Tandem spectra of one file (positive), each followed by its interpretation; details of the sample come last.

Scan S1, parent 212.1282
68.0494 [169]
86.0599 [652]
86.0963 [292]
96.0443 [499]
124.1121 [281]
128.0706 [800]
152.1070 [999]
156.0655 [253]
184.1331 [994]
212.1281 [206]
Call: Composition C11H18NO3+; not identified further. Class: Carboxylic acids and derivatives. RT = 4.9 min.
Annotated peaks: 212.1281 = C11H18NO3+ (precursor); 184.1331 = C10H18NO2+ (CO lost); 156.0655 = C7H10NO3+ (C4H8 lost); 152.1070 = C9H14NO+ (C2H4O2 lost); 128.0706 = C6H10NO2+ (C5H8O lost); 124.1121 = C8H14N+ (C3H4O3 lost); 96.0443 = C5H6NO+; 86.0963 = C5H12N+; 86.0599 = C4H8NO+; 68.0494 = C4H6N+

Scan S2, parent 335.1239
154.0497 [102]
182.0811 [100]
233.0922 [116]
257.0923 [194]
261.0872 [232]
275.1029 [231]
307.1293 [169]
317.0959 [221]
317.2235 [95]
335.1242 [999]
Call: Composition C16H19N2O6+; not identified further. RT = 5.0 min.
Annotated peaks: 335.1242 = C16H19N2O6+ (precursor); 275.1029 = C14H15N2O4+ (C2H4O2 lost); 261.0872 = C13H13N2O4+ (C3H6O2 lost); 257.0923 = C14H13N2O3+ (C2H6O3 lost); 233.0922 = C12H13N2O3+; 182.0811 = C9H12NO3+; 154.0497 = C7H8NO3+

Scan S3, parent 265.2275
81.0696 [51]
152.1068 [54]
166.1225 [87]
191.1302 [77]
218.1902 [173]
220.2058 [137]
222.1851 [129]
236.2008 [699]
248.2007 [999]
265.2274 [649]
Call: Composition C16H29N2O+; not identified further. RT = 5.0 min.
Annotated peaks: 265.2274 = C16H29N2O+ (precursor); 248.2007 = C16H26NO+ (NH3 lost); 236.2008 = C15H26NO+ (CH3N lost); 222.1851 = C14H24NO+ (C2H5N lost); 220.2058 = C15H26N+ (CH3NO lost); 218.1902 = C15H24N+ (CH5NO lost); 166.1225 = C10H16NO+ (C6H13N lost); 152.1068 = C9H14NO+; 81.0696 = C6H9+

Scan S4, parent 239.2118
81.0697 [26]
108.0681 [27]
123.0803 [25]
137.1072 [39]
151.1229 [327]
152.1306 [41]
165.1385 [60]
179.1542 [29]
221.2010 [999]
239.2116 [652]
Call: Ion C14H27N2O+, likely [M+H]+ of C14H26N2O; structure open. RT = 5.0 min.
Annotated peaks: 239.2116 = C14H27N2O+ (precursor); 221.2010 = C14H25N2+ (H2O lost); 165.1385 = C10H17N2+ (C4H10O lost); 151.1229 = C9H15N2+ (C5H12O lost)

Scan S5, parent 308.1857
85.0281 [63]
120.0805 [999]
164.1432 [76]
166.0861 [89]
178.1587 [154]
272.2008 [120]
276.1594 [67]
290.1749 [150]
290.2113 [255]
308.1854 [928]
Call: Ion C17H26NO4+, likely [M+H]+ of C17H25NO4; structure open. Class: Carboxylic acids and derivatives. RT = 5.0 min.
Annotated peaks: 308.1854 = C17H26NO4+ (precursor); 290.1749 = C17H24NO3+ (H2O lost); 276.1594 = C16H22NO3+ (CH4O lost); 178.1587 = C12H20N+; 166.0861 = C9H12NO2+; 164.1432 = C11H18N+; 120.0805 = C8H10N+; 85.0281 = C4H5O2+

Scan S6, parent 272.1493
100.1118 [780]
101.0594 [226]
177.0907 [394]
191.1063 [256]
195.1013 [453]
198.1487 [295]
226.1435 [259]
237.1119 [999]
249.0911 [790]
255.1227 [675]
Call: Composition C13H22NO5+; not identified further. RT = 5.0 min.
Annotated peaks: 255.1227 = C13H19O5+ (NH3 lost); 237.1119 = C13H17O4+ (H2O + NH3 lost); 226.1435 = C12H20NO3+ (CH2O2 lost); 198.1487 = C11H20NO2+ (C2H2O3 lost); 195.1013 = C11H15O3+ (C2H7NO2 lost); 191.1063 = C12H15O2+ (CH7NO3 lost); 177.0907 = C11H13O2+ (C2H9NO3 lost); 101.0594 = C5H9O2+

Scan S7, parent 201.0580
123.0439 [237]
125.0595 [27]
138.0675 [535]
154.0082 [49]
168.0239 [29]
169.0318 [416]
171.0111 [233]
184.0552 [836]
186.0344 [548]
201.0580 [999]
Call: Ion C9H13O3S+, likely [M+H]+ of C9H12O3S; structure open. RT = 5.1 min.
Annotated peaks: 201.0580 = C9H13O3S+ (precursor); 186.0344 = C8H10O3S+•; 184.0552 = C9H12O2S+•; 171.0111 = C7H7O3S+ (C2H6 lost); 169.0318 = C8H9O2S+ (CH4O lost); 138.0675 = C8H10O2+•; 123.0439 = C7H7O2+ (C2H6OS lost)
Candidates for C9H12O3S [M+H]+, with the chance of each: 1,4-dimethoxy-2-methylsulfinylbenzene, COc1ccc(OC)c(S(C)=O)c1 0.06; 1,2-dimethoxy-4-methylsulfinylbenzene, COc1ccc(S(C)=O)cc1OC 0.06; something else 0.88

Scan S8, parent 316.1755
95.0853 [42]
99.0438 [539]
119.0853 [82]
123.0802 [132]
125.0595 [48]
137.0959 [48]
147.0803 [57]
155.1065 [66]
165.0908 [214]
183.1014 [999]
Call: Composition C15H26NO6+; not identified further. RT = 5.1 min.
Annotated peaks: 183.1014 = C10H15O3+; 165.0908 = C10H13O2+; 155.1065 = C9H15O2+; 147.0803 = C10H11O+; 137.0959 = C9H13O+; 125.0595 = C7H9O2+; 123.0802 = C8H11O+; 119.0853 = C9H11+; 99.0438 = C5H7O2+; 95.0853 = C7H11+

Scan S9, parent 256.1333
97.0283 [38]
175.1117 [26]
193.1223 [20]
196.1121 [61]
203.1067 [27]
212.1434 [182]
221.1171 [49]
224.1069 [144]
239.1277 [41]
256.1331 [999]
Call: Composition C16H18NO2+; not identified further. RT = 5.1 min.
Annotated peaks: 256.1331 = C16H18NO2+ (precursor); 224.1069 = C15H14NO+ (CH4O lost); 212.1434 = C15H18N+ (CO2 lost); 203.1067 = C13H15O2+ (C3H3N lost); 196.1121 = C14H14N+ (C2H4O2 lost); 175.1117 = C12H15O+ (C4H3NO lost); 97.0283 = C5H5O2+

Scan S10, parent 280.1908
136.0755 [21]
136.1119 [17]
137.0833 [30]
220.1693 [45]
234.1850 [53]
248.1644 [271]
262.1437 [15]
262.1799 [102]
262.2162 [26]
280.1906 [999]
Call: Composition C16H26NO3+; not identified further. RT = 5.1 min.
Annotated peaks: 280.1906 = C16H26NO3+ (precursor); 262.1799 = C16H24NO2+ (H2O lost); 248.1644 = C15H22NO2+ (CH4O lost); 234.1850 = C15H24NO+ (CH2O2 lost); 220.1693 = C14H22NO+ (C2H4O2 lost); 137.0833 = C8H11NO+•; 136.1119 = C9H14N+; 136.0755 = C8H10NO+

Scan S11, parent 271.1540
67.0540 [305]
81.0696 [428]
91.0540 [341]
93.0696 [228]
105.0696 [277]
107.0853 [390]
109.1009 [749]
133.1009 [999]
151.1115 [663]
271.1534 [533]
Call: Composition C14H23O5+; not identified further. RT = 5.1 min.
Annotated peaks: 271.1534 = C14H23O5+ (precursor); 151.1115 = C10H15O+; 133.1009 = C10H13+; 109.1009 = C8H13+; 107.0853 = C8H11+; 105.0696 = C8H9+; 93.0696 = C7H9+; 91.0540 = C7H7+; 81.0696 = C6H9+; 67.0540 = C5H7+

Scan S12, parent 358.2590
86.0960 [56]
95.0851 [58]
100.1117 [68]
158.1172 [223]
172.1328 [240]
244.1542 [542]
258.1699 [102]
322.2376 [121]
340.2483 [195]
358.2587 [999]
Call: Composition C19H36NO5+; not identified further. RT = 5.2 min.
Annotated peaks: 358.2587 = C19H36NO5+ (precursor); 340.2483 = C19H34NO4+ (H2O lost); 322.2376 = C19H32NO3+ (2 H2O lost); 258.1699 = C13H24NO4+; 244.1542 = C12H22NO4+; 172.1328 = C9H18NO2+; 158.1172 = C8H16NO2+; 100.1117 = C6H14N+; 95.0851 = C7H11+; 86.0960 = C5H12N+

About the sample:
Instrument: Orbitrap Fusion Lumos
Method: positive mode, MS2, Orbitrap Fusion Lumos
Material: algal extract
Title: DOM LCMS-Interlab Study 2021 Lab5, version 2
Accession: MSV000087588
